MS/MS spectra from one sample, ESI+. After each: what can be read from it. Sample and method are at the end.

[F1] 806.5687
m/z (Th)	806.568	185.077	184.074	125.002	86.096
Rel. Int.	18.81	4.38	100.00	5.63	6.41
assignment	precursor	-	C5H15NO4P+	-	C5H12N+
-> Fragments are those of a phosphatidylcholine. Mass fits PC 38:6, C46H80NO8P, as [M+H]+. Retention time: 9.2 min.

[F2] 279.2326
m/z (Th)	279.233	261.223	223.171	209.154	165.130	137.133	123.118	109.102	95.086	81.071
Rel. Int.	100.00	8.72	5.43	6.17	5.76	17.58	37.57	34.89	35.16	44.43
assignment	precursor	C18H29O+ loss of H2O	C14H23O2+ loss of C4H8	C13H21O2+ loss of C5H10	-	C10H17+	C9H15+	C8H13+	C7H11+	C6H9+
-> Composition C18H31O2+; not identified further. Retention time: 9.5 min.

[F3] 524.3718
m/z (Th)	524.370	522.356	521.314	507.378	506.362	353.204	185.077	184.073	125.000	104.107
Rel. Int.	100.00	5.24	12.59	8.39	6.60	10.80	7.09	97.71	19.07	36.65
assignment	precursor	-	-	-	C26H53NO6P+ loss of H2O	-	-	C5H15NO4P+	C2H6O4P+	C5H14NO+
-> [M+H]+ of LPC 18:0, C26H54NO7P (rule-based lipid annotation). Retention time: 9.1 min.

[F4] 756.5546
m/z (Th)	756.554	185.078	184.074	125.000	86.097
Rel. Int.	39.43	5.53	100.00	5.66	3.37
assignment	precursor	-	C5H15NO4P+	C2H6O4P+	-
-> C42H79NO8P+; most likely C42H78NO8P as [M+H]+. No structure assigned. Retention time: 10.0 min.

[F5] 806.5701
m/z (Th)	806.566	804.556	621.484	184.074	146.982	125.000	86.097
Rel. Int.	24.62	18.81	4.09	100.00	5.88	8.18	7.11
assignment	precursor	-	-	C5H15NO4P+	-	C2H6O4P+	C5H12N+
-> C46H81NO8P+; most likely C46H80NO8P as [M+H]+. No structure assigned. Class: Glycerophospholipids. Retention time: 10.0 min.

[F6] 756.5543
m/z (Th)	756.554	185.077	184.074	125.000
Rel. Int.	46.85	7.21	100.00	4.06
assignment	precursor	-	C5H15NO4P+	C2H6O4P+
-> Level 3: PC 34:3 | C42H78NO8P | [M+H]+. Retention time: 10.0 min.

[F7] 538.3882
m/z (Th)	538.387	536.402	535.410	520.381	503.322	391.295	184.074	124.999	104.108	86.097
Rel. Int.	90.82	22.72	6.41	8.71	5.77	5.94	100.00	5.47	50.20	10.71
assignment	precursor	-	-	C27H55NO6P+ loss of H2O	-	-	C5H15NO4P+	-	C5H14NO+	C5H12N+
-> Level 3: LPC 19:0 | C27H56NO7P | [M+H]+. Retention time: 9.2 min.

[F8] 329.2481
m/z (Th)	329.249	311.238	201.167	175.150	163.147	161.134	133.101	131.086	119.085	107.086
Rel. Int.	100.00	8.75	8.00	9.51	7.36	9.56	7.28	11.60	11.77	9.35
assignment	precursor	C22H31O+ loss of H2O	-	C13H19+	-	-	C10H13+	C10H11+	C9H11+	C8H11+
-> Composition C22H33O2+; not identified further. Retention time: 9.9 min.

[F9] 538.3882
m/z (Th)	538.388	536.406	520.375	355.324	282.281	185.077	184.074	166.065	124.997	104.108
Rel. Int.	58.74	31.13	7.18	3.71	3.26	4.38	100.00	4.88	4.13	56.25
assignment	precursor	-	C27H55NO6P+ loss of H2O	-	-	-	C5H15NO4P+	C12H8N+	-	C5H14NO+
-> Lipid: LPC 19:0 (C27H56NO7P, [M+H]+). The spectrum gives chain length, not branching or attachment site. Retention time: 9.2 min.

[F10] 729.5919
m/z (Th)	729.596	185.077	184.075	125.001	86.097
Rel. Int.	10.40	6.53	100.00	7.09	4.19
assignment	precursor	-	C5H15NO4P+	C2H6O4P+	C5H12N+
-> Fragments are those of a sphingomyelin. Mass fits SM 36:2;O2, C41H81N2O6P, as [M+H]+. Retention time: 9.6 min.

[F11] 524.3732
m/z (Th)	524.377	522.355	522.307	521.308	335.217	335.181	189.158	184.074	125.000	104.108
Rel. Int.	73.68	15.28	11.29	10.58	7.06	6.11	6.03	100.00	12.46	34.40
assignment	precursor	-	-	-	-	-	-	C5H15NO4P+	C2H6O4P+	C5H14NO+
-> Level 3: LPC 18:0 | C26H54NO7P | [M+H]+. Retention time: 9.2 min.

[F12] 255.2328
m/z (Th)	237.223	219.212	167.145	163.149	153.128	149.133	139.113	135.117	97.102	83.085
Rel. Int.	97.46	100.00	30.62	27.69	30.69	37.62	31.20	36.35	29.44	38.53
assignment	C16H29O+ loss of H2O	C16H27+ loss of 2 H2O	C11H19O+ loss of C5H12O	-	C10H17O+	-	C9H15O+	C10H15+	C7H13+	C6H11+
-> Composition C16H31O2+; not identified further. Retention time: 9.8 min.

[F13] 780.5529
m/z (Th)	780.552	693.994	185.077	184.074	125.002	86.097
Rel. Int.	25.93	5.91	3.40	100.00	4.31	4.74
assignment	precursor	-	-	C5H15NO4P+	-	C5H12N+
-> Fragments are those of a phosphatidylcholine. Mass fits PC 36:5, C44H78NO8P, as [M+H]+. Retention time: 9.0 min.

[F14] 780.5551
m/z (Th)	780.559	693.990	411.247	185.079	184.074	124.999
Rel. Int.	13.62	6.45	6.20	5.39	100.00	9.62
assignment	precursor	-	-	-	C5H15NO4P+	-
-> Fragments are those of a phosphatidylcholine. Mass fits PC 36:5, C44H78NO8P, as [M+H]+. Retention time: 9.0 min.

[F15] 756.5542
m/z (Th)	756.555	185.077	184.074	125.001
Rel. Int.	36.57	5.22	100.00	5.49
assignment	precursor	-	C5H15NO4P+	C2H6O4P+
-> PC 34:3, C42H78NO8P, [M+H]+; phosphatidylcholine by its class-specific fragments. Retention time: 9.4 min.

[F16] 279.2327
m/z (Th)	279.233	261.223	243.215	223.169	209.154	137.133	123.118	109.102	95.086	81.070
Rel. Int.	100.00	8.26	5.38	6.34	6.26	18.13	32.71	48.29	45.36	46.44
assignment	precursor	C18H29O+ loss of H2O	-	C14H23O2+ loss of C4H8	C13H21O2+ loss of C5H10	C10H17+	C9H15+	C8H13+	C7H11+	C6H9+
-> C18H30O2, [M+H]+: FA 18:3 or an isomer (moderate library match). Retention time: 9.5 min.

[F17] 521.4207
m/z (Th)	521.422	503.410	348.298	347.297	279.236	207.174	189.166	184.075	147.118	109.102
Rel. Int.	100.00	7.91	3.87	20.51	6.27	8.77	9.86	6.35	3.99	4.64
assignment	precursor	C32H55O4+ loss of H2O	-	C23H39O2+	-	C14H23O+	C14H21+	C9H12O4+•	C11H15+	C8H13+
-> The ion is best explained as C32H57O5+. Retention time: 9.4 min.

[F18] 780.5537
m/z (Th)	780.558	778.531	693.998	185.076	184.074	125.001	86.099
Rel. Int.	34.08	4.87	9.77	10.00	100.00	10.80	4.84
assignment	precursor	-	-	-	C5H15NO4P+	C2H6O4P+	-
-> C44H79NO8P+; most likely C44H78NO8P as [M+H]+. No structure assigned. Retention time: 9.0 min.

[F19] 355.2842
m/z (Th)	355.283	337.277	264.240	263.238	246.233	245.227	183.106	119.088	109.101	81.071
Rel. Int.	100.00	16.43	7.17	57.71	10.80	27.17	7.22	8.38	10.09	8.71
assignment	precursor	-	-	C18H31O+ loss of C3H8O3	-	C18H29+	-	-	C8H13+	C6H9+
-> C21H38O4, [M+H]+: MG 18:2 or an isomer (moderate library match). Retention time: 9.5 min.

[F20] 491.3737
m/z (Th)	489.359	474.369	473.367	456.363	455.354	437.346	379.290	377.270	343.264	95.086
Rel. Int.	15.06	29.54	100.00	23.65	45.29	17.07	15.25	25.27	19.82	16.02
assignment	-	-	C30H49O4+ loss of H2O	C30H48O3+•	C30H47O3+ loss of 2 H2O	C30H45O2+ loss of 3 H2O	-	C23H37O4+	C23H35O2+	C7H11+
-> Composition C30H51O5+; not identified further. Retention time: 9.0 min.

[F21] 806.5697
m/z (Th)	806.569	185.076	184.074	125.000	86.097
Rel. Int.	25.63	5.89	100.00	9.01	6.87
assignment	precursor	-	C5H15NO4P+	C2H6O4P+	C5H12N+
-> Fragments are those of a phosphatidylcholine. Mass fits PC 38:6, C46H80NO8P, as [M+H]+. Sum composition; the individual chains are not resolved. Retention time: 9.2 min.

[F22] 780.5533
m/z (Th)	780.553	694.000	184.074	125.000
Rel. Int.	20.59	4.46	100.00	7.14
assignment	precursor	-	C5H15NO4P+	C2H6O4P+
-> Lipid: PC 36:5 (C44H78NO8P, [M+H]+). Retention time: 9.0 min.

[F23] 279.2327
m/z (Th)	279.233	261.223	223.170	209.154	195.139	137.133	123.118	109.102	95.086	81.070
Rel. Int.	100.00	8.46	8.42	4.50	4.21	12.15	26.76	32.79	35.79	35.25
assignment	precursor	C18H29O+ loss of H2O	C14H23O2+ loss of C4H8	C13H21O2+ loss of C5H10	C12H19O2+ loss of C6H12	C10H17+	C9H15+	C8H13+	C7H11+	C6H9+
-> Composition C18H31O2+; not identified further. Retention time: 9.6 min.

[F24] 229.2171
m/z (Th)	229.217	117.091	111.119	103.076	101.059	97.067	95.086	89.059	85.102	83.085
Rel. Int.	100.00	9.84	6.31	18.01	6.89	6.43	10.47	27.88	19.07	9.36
assignment	precursor	C6H13O2+	-	C5H11O2+	C5H9O2+	-	C7H11+	-	C6H13+	C6H11+
-> C14H29O2+; most likely C14H28O2 as [M+H]+. No structure assigned. Retention time: 9.6 min.
Chance of each structure for C14H28O2 [M+H]+: Ethyl dodecanoate, CCCCCCCCCCCC(=O)OCC: 0.08; Myristic acid, CCCCCCCCCCCCCC(=O)O: 0.07; other: 0.85

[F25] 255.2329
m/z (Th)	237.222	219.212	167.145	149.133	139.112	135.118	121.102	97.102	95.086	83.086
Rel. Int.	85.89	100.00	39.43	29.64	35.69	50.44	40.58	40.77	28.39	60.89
assignment	C16H29O+ loss of H2O	C16H27+ loss of 2 H2O	C11H19O+ loss of C5H12O	-	C9H15O+	C10H15+	C9H13+	C7H13+	C7H11+	C6H11+
-> Composition C16H31O2+; not identified further. Retention time: 9.8 min.

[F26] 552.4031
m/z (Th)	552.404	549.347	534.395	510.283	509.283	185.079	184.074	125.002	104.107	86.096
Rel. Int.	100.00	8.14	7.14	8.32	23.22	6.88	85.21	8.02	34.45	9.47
assignment	precursor	-	C28H57NO6P+ loss of H2O	-	-	-	C5H15NO4P+	-	C5H14NO+	C5H12N+
-> LPC 20:0, C28H58NO7P, [M+H]+; lysophosphatidylcholine by its class-specific fragments. Retention time: 9.7 min.

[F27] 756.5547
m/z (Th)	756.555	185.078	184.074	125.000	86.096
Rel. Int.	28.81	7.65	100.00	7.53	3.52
assignment	precursor	-	C5H15NO4P+	C2H6O4P+	-
-> phosphatidylcholine; PC 34:3; C42H78NO8P; [M+H]+. Retention time: 9.4 min.

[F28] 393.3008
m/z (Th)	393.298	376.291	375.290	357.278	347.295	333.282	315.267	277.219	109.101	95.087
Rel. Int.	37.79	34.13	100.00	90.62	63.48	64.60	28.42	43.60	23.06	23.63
assignment	precursor	-	C24H39O3+ loss of H2O	C24H37O2+ loss of 2 H2O	C23H39O2+ loss of CH2O2	C22H37O2+ loss of C2H4O2	-	C18H29O2+	C8H13+	-
-> Composition C24H41O4+; not identified further. Retention time: 9.7 min.

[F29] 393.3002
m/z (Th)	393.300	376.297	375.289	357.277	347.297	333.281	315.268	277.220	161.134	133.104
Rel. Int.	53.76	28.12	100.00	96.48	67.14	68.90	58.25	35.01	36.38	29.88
assignment	precursor	C24H40O3+•	C24H39O3+ loss of H2O	-	C23H39O2+ loss of CH2O2	C22H37O2+ loss of C2H4O2	C22H35O+ loss of C2H6O3	-	C12H17+	-
-> Composition C24H41O4+; not identified further. Retention time: 9.7 min.

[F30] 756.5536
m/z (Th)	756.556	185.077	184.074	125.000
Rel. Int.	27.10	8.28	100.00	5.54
assignment	precursor	-	C5H15NO4P+	C2H6O4P+
-> Lipid: PC 34:3 (C42H78NO8P, [M+H]+). Retention time: 9.4 min.

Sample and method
Species: Homo sapiens
Mass spectrometer: maXis 4G
Preparation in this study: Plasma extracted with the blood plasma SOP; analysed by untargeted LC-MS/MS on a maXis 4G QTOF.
Material: blood plasma
Clinical group: healthy
Title: Nobel twin study blood plasma
Repository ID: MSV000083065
